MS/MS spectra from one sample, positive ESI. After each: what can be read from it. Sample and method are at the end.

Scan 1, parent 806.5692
185.0770, 14
184.0731, 100
166.0634, 14 C5H13NO3P+
125.0000, 7 C2H6O4P+
89.0592, 9
86.0965, 35 C5H12N+
79.0544, 10 C6H7+
67.0538, 5 C5H7+
61.0838, 6
60.0799, 7 C3H10N+
Result: PC 38:6, C46H80NO8P, [M+H]+; phosphatidylcholine by its class-specific fragments. Sum composition; the individual chains are not resolved. Eluted at 15.4 min.

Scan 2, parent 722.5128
364.2591, 16 C18H39NO4P+
267.2873, 21
266.2831, 19 C18H36N+
184.0735, 100
121.1015, 15 C9H13+
119.0853, 29 C9H11+
117.0693, 20 C9H9+
95.0869, 28
93.0695, 24 C7H9+
85.1014, 22 C6H13+
Result: Ion formula C41H73NO7P+; adduct and structure open. Class: Glycerophospholipids. Eluted at 15.3 min.

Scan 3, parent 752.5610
186.0775, 3
185.0778, 6
184.0733, 100
166.0629, 3
124.9998, 24 C2H6O4P+
104.1065, 2
98.9852, 5
87.0993, 4
86.0967, 37 C5H12N+
60.0812, 10 C3H10N+
Result: Ion formula C43H79NO7P+; adduct and structure open. Class: Glycerophospholipids. Eluted at 15.1 min.

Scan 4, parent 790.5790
790.5730, 37 precursor
747.5325, 2
609.5261, 3
522.2597, 4 C27H41NO7P+
480.1558, 4
415.1524, 2
185.0768, 11
184.0734, 100
Result: Level 3: PC O-38:7 | C46H80NO7P | [M+H]+. Eluted at 15.3 min.

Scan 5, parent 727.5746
185.0769, 10
184.0728, 100
166.0628, 6 C5H13NO3P+
124.9999, 19 C2H6O4P+
104.1062, 6 C5H14NO+
87.0983, 9
86.0966, 43 C5H12N+
80.9715, 3
60.0799, 14 C3H10N+
59.0495, 2
Result: SM 36:3;O2, C41H79N2O6P, [M+H]+; sphingomyelin by its class-specific fragments. Eluted at 15.1 min.

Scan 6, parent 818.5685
636.5059, 17 C36H72NNaO4P+
635.5001, 31
373.2749, 10 C24H37O3+
356.0966, 10
185.0735, 11
184.0731, 100
86.0962, 19 C5H12N+
71.0719, 15
60.0807, 14 C3H10N+
57.0696, 10 C4H9+
Result: Ion formula C45H82NNaO8P+; adduct and structure open. Class: Glycerophospholipids. Another ion of the same compound would help confirm this. Eluted at 15.2 min.

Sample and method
Sample origin: Tunicata
Instrument: 6545 Q-TOF LC/MS
Preparation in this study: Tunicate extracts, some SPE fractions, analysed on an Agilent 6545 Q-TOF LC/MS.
Material: tunicate
Method: Agilent 6545 Q-TOF LC/MS
Dataset: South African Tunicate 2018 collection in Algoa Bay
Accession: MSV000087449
